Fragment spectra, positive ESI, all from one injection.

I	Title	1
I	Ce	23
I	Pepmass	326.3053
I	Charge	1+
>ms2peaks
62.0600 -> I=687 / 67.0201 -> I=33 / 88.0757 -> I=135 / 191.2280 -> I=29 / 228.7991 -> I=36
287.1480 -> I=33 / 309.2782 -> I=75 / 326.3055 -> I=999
N-acylethanolamine; NAE 18:1; C20H39NO2; [M+H]+. Elutes at 5.1 min.
Peaks: 326.3055 C20H40NO2+ (precursor); 309.2782 C20H37O2+ loss of NH3; 88.0757 C4H10NO+; 62.0600 C2H8NO+

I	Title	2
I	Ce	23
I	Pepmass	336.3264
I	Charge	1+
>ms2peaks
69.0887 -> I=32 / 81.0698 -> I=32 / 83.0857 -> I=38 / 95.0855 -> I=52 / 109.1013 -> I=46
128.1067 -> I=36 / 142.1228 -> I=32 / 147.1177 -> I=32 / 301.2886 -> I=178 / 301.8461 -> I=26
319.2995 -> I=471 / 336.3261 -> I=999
Ion formula C22H42NO+; adduct and structure open. Estimated probability 0.99. Elutes at 5.1 min.
Peaks: 336.3261 C22H42NO+ (precursor); 319.2995 C22H39O+ loss of NH3; 301.2886 C22H37+ loss of H2O + NH3; 147.1177 C11H15+; 142.1228 C8H16NO+; 128.1067 C7H14NO+; 109.1013 C8H13+; 95.0855 C7H11+; 83.0857 C6H11+; 81.0698 C6H9+

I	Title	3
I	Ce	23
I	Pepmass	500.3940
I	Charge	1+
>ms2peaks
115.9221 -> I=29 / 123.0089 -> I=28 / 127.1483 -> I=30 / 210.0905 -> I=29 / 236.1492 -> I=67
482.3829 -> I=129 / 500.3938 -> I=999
Best ion formula, uncertain: C28H54NO6+. Estimated probability 0.70. Elutes at 5.1 min.
Peaks: 500.3938 C28H54NO6+ (precursor); 482.3829 C28H52NO5+ loss of H2O; 236.1492 C10H22NO5+; 127.1483 C9H19+

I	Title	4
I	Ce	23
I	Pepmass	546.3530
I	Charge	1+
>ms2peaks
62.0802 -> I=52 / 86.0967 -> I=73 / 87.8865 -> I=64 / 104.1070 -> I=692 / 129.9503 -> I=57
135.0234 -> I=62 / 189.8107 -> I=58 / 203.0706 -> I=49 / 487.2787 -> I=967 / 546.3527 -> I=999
Ion formula C26H54NNaO7P+; adduct and structure open. Estimated probability 1.00. Elutes at 5.1 min.
Peaks: 546.3527 C26H54NNaO7P+ (precursor); 487.2787 C23H45NaO7P+ loss of C3H9N; 203.0706 C12H11O3+; 104.1070 C5H14NO+; 86.0967 C5H12N+

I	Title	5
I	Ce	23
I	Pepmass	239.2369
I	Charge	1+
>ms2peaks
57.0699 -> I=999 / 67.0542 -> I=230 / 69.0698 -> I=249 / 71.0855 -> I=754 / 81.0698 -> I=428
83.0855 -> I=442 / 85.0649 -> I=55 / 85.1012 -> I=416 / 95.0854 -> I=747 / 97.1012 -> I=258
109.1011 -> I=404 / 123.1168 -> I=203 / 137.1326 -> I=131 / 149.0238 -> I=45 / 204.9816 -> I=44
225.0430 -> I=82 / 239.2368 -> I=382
Ion formula C16H31O+; adduct and structure open. Estimated probability 1.00. Elutes at 5.2 min.
Peaks: 239.2368 C16H31O+ (precursor); 137.1326 C10H17+; 123.1168 C9H15+; 109.1011 C8H13+; 97.1012 C7H13+; 95.0854 C7H11+; 85.1012 C6H13+; 85.0649 C5H9O+; 83.0855 C6H11+; 81.0698 C6H9+; 71.0855 C5H11+; 69.0698 C5H9+; 67.0542 C5H7+; 57.0699 C4H9+

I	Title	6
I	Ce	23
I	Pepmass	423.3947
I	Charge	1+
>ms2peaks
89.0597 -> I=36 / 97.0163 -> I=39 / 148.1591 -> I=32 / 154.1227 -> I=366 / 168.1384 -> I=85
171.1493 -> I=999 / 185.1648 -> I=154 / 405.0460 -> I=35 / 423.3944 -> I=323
Ion formula C26H51N2O2+; adduct and structure open. Estimated probability 0.95. Elutes at 5.2 min.
Peaks: 423.3944 C26H51N2O2+ (precursor); 185.1648 C10H21N2O+; 171.1493 C9H19N2O+; 168.1384 C10H18NO+; 154.1227 C9H16NO+

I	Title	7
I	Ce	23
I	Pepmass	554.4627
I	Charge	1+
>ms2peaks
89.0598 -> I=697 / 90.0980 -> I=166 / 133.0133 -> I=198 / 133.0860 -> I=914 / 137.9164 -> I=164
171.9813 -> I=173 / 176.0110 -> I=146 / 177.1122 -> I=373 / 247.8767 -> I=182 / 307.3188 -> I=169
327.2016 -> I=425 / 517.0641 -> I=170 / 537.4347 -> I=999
Likely formula C29H60O8 ([M+NH4]+, ion C29H64NO8+). Likely class: Organooxygen compounds. Estimated probability 0.95. Elutes at 5.3 min.
Ranked candidates for C29H60O8 [M+NH4]+: 51% CCCCCCCCCCCCCCCOCCOCCOCCOCCOCCOCCOCCO; 5% CC(C)CCCC(C)CCCC(C)CCOCCOCCOCCOCCOCCOCCOCCO; 44% other
Peaks: 537.4347 C29H61O8+ loss of NH3; 327.2016 C14H31O8+; 133.0133 C4H5O5+

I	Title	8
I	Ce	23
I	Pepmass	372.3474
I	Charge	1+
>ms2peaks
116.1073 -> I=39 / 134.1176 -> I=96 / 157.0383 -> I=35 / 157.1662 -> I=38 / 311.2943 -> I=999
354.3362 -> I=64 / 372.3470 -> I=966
Ion formula C22H46NO3+; adduct and structure open. Likely class: Fatty Acyls. Estimated probability 1.00. Elutes at 5.4 min.
Peaks: 372.3470 C22H46NO3+ (precursor); 354.3362 C22H44NO2+ loss of H2O; 311.2943 C20H39O2+ loss of C2H7NO; 134.1176 C6H16NO2+

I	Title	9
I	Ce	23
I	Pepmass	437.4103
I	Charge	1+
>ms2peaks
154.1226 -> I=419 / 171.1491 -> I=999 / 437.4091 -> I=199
Ion formula C27H53N2O2+; adduct and structure open. Estimated probability 0.92. Elutes at 5.5 min.
Peaks: 437.4091 C27H53N2O2+ (precursor); 171.1491 C9H19N2O+; 154.1226 C9H16NO+

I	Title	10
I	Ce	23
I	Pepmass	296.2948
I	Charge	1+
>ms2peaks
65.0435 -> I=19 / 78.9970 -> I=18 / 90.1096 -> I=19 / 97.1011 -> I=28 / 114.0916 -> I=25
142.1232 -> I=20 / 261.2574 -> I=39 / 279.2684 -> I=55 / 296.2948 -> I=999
Ion formula C19H38NO+; adduct and structure open. Estimated probability 0.90. Elutes at 5.5 min.
Peaks: 296.2948 C19H38NO+ (precursor); 279.2684 C19H35O+ loss of NH3; 261.2574 C19H33+ loss of H2O + NH3; 142.1232 C8H16NO+; 114.0916 C6H12NO+; 97.1011 C7H13+

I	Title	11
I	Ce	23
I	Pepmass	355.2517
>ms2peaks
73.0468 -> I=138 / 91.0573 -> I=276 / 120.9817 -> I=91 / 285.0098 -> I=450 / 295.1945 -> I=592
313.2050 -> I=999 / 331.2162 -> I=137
Unknown. Elutes at 5.6 min.

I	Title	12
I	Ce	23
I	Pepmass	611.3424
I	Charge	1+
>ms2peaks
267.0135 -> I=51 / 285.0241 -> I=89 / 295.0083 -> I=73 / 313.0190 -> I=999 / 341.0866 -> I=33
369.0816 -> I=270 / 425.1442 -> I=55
Precursor ion composition C32H51O11+; no structure assigned. Elutes at 5.7 min.
Peaks: 425.1442 C20H25O10+; 369.0816 C16H17O10+; 313.0190 C12H9O10+; 295.0083 C12H7O9+; 285.0241 C11H9O9+; 267.0135 C11H7O8+

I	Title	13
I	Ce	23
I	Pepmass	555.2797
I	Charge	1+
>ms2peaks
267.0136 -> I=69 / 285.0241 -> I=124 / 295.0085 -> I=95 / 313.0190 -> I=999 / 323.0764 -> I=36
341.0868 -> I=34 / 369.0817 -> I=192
Best ion formula, uncertain: C28H43O11+. Estimated probability 0.50. Elutes at 5.7 min.
Peaks: 369.0817 C16H17O10+; 313.0190 C12H9O10+; 295.0085 C12H7O9+; 285.0241 C11H9O9+; 267.0136 C11H7O8+

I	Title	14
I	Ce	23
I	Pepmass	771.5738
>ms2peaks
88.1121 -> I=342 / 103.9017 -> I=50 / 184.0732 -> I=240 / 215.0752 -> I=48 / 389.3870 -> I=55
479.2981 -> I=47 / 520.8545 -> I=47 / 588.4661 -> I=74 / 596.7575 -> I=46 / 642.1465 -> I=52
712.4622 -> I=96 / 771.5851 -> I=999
No annotation. Elutes at 5.7 min.

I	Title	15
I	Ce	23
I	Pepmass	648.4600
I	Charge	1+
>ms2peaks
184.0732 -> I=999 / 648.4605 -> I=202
PC 26:1, C34H66NO8P, [M+H]+; phosphatidylcholine by its class-specific fragments. Sum composition; the individual chains are not resolved. Elutes at 5.8 min.
Peaks: 648.4605 C34H67NO8P+ (precursor); 184.0732 C5H15NO4P+

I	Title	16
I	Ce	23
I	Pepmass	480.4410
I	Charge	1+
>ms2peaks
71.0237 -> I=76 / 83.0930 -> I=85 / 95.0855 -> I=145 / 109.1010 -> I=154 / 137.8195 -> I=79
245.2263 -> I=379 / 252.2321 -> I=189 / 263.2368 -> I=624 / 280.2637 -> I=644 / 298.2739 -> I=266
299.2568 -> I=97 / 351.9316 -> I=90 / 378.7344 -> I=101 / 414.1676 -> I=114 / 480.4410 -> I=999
Ion formula C30H58NO3+; adduct and structure open. Estimated probability 0.94. Elutes at 5.8 min.
Peaks: 480.4410 C30H58NO3+ (precursor); 298.2739 C18H36NO2+; 280.2637 C18H34NO+; 263.2368 C18H31O+; 252.2321 C16H30NO+; 245.2263 C18H29+; 109.1010 C8H13+; 95.0855 C7H11+

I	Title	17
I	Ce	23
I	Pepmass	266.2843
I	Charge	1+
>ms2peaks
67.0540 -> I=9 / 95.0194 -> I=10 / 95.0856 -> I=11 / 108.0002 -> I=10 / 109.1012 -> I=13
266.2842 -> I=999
Ion formula C18H36N+; adduct and structure open. Estimated probability 0.98. Elutes at 5.9 min.
Peaks: 266.2842 C18H36N+ (precursor); 109.1012 C8H13+; 95.0856 C7H11+; 67.0540 C5H7+

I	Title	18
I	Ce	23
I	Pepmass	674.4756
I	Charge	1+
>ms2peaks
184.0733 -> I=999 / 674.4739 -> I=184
phosphatidylcholine; PC 28:2; C36H68NO8P; [M+H]+. Sum composition; the individual chains are not resolved. Elutes at 5.9 min.
Peaks: 674.4739 C36H69NO8P+ (precursor); 184.0733 C5H15NO4P+

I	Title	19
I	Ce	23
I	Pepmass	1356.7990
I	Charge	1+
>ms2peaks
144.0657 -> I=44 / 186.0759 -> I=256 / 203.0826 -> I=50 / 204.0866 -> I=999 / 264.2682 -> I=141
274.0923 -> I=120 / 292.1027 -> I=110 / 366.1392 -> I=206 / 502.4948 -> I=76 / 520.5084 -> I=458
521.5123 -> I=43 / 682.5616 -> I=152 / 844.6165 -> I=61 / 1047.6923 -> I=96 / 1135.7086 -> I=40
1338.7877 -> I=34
Likely formula C65H117N3O26 ([M+H]+, ion C65H118N3O26+). Likely class: Sphingolipids. Estimated probability 0.99. Elutes at 6.0 min.
Ranked candidates for C65H117N3O26 [M+H]+: 47% GM2 d18:1/16:0, CCCCCCCCCCCCCC=CC(O)C(COC1OC(CO)C(OC2OC(CO)C(OC3OC(CO)C(O)C(O)C3NC(C)=O)C(OC3(C(=O)O)CC(O)C(NC(C)=O)C(C(O)C(O)CO)O3)C2O)C(O)C1O)NC(=O)CCCCCCCCCCCCCCC; 4% GM2 d20:1/14:0, CCCCCCCCCCCCCCCC=CC(O)C(COC1OC(CO)C(OC2OC(CO)C(OC3OC(CO)C(O)C(O)C3NC(C)=O)C(OC3(C(=O)O)CC(O)C(NC(C)=O)C(C(O)C(O)CO)O3)C2O)C(O)C1O)NC(=O)CCCCCCCCCCCCC; 4% CCCCCCCCCCCCCC=CC(O)C(COC1OC(CO)C(OC2OC(CO)C(OC3OC(COC4(C(=O)O)CC(O)C(NC(C)=O)C(C(O)C(O)CO)O4)C(O)C(O)C3NC(C)=O)C(O)C2O)C(O)C1O)NC(=O)CCCCCCCCCCCCCCC; 45% other
Peaks: 1135.7086 C57H103N2O20+; 1047.6923 C54H99N2O17+; 502.4948 C29H64N3O3+; 366.1392 C14H24NO10+; 292.1027 C11H18NO8+; 274.0923 C11H16NO7+; 264.2682 C18H34N+; 204.0866 C8H14NO5+; 186.0759 C8H12NO4+; 144.0657 C6H10NO3+

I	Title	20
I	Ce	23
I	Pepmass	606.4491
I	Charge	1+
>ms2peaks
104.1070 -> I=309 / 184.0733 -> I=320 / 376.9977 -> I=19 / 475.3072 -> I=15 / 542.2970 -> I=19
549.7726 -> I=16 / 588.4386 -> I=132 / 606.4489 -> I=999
Level 3: LPC 24:1 | C32H64NO7P | [M+H]+. Double-bond position and branching are not determined. Elutes at 6.0 min.
Peaks: 606.4489 C32H65NO7P+ (precursor); 588.4386 C32H63NO6P+ loss of H2O; 184.0733 C5H15NO4P+; 104.1070 C5H14NO+

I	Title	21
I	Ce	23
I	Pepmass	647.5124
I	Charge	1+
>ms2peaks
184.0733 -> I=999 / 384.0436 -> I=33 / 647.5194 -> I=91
sphingomyelin; SM 30:1;O2; C35H71N2O6P; [M+H]+. Sum composition; the individual chains are not resolved. Elutes at 6.0 min.
Peaks: 647.5194 C35H72N2O6P+ (precursor); 184.0733 C5H15NO4P+

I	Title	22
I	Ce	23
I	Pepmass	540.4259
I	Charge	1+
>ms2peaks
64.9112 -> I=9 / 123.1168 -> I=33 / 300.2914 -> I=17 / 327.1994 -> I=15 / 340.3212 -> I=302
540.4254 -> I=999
Likely formula C31H57NO6 ([M+H]+, ion C31H58NO6+). Likely class: Fatty Acyls. Estimated probability 0.90. Elutes at 6.0 min.
Ranked candidates for C31H57NO6 [M+H]+: 22% CCCCCCCCCCCCCCCC(=O)OCCN1C(C)(C)CC(OC(=O)CCC(=O)O)CC1(C)C (in silico); 78% other
Peaks: 540.4254 C31H58NO6+ (precursor); 340.3212 C21H42NO2+; 123.1168 C9H15+

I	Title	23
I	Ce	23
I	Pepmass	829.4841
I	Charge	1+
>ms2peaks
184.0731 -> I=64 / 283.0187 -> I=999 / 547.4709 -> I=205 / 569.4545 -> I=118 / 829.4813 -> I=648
[M+Na]+ of PI 32:2, C41H75O13P. Estimated probability 0.95. Elutes at 6.0 min.
Peaks: 829.4813 C41H75NaO13P+ (precursor); 283.0187 C6H13NaO9P+

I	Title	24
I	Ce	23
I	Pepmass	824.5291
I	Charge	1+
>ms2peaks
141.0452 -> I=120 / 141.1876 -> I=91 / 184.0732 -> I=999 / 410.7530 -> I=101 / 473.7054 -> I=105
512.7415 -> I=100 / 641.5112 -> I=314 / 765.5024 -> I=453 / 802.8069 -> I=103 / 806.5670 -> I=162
Ion formula C41H79NO13P+; adduct and structure open. Likely class: Glycerophospholipids. This ion alone may not settle the call. Estimated probability 0.95. Elutes at 6.0 min.
Peaks: 641.5112 C34H74O8P+; 184.0732 C5H15NO4P+

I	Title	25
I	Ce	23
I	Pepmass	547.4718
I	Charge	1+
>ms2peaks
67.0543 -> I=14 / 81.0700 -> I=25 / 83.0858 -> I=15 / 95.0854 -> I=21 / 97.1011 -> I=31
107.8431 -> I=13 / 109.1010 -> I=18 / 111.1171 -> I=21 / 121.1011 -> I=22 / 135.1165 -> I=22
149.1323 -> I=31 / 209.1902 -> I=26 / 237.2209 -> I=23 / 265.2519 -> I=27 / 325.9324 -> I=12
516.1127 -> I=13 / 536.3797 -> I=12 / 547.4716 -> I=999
Best ion formula, uncertain: C35H63O4+. Estimated probability 0.79. Elutes at 6.0 min.
Peaks: 547.4716 C35H63O4+ (precursor); 265.2519 C18H33O+; 237.2209 C16H29O+; 209.1902 C14H25O+; 149.1323 C11H17+; 135.1165 C10H15+; 121.1011 C9H13+; 111.1171 C8H15+; 109.1010 C8H13+; 97.1011 C7H13+; 95.0854 C7H11+; 83.0858 C6H11+; 81.0700 C6H9+; 67.0543 C5H7+

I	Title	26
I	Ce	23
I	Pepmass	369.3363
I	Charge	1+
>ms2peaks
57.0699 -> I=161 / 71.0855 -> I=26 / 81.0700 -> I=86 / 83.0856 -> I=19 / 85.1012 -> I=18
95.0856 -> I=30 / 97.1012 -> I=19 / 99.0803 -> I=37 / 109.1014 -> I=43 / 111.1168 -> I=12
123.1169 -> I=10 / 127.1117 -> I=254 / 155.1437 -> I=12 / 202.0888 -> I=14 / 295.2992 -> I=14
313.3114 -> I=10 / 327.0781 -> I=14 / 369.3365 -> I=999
Ion formula C23H45O3+; adduct and structure open. Estimated probability 0.99. Elutes at 6.1 min.
Peaks: 369.3365 C23H45O3+ (precursor); 295.2992 C20H39O+ loss of C3H6O2; 155.1437 C10H19O+; 127.1117 C8H15O+; 123.1169 C9H15+; 111.1168 C8H15+; 109.1014 C8H13+; 99.0803 C6H11O+; 97.1012 C7H13+; 95.0856 C7H11+; 85.1012 C6H13+; 83.0856 C6H11+; 81.0700 C6H9+; 71.0855 C5H11+; 57.0699 C4H9+

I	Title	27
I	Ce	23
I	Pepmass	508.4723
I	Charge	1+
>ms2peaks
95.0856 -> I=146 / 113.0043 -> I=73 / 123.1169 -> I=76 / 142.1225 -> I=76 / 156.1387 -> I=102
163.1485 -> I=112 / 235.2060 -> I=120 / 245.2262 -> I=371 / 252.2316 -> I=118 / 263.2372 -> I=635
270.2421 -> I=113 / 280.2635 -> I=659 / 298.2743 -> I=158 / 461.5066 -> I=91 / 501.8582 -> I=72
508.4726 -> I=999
Best ion formula, uncertain: C32H62NO3+. Estimated probability 0.69. Elutes at 6.1 min.
Peaks: 508.4726 C32H62NO3+ (precursor); 298.2743 C18H36NO2+; 280.2635 C18H34NO+; 270.2421 C16H32NO2+; 263.2372 C18H31O+; 252.2316 C16H30NO+; 245.2262 C18H29+; 235.2060 C16H27O+; 163.1485 C12H19+; 156.1387 C9H18NO+; 142.1225 C8H16NO+; 123.1169 C9H15+; 95.0856 C7H11+

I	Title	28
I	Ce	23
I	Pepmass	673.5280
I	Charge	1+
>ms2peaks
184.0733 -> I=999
Fragments are those of a sphingomyelin. Mass fits SM 32:2;O2, C37H73N2O6P, as [M+H]+. Elutes at 6.1 min.
Peaks: 184.0733 C5H15NO4P+

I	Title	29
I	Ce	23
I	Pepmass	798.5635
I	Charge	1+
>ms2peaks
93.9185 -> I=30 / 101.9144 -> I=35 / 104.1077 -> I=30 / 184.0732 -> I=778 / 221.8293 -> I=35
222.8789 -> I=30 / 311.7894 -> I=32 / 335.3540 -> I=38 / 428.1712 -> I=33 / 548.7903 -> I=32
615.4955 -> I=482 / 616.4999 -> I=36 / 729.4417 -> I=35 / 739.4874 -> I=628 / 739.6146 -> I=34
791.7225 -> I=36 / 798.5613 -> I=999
Ion formula C42H82NNaO9P+; adduct and structure open. Likely class: Glycerophospholipids. This ion alone may not settle the call. Estimated probability 0.95. Elutes at 6.1 min.
Peaks: 798.5613 C42H82NNaO9P+ (precursor); 739.4874 C39H73NaO9P+ loss of C3H9N; 615.4955 C37H68NaO5+

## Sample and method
Organism or sample type: Homo sapiens
Mass spectrometer: Thermo Orbitrap Exploris 240
Preparation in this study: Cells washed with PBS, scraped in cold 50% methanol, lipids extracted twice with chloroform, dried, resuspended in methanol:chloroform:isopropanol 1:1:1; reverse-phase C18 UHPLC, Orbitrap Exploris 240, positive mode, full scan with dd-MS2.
Sample: treatment: mock infection; strain: HFF-hTERT fibroblasts; material: cultured fibroblast cells; time: 72 hours post infection; infection status: Uninfected
Project: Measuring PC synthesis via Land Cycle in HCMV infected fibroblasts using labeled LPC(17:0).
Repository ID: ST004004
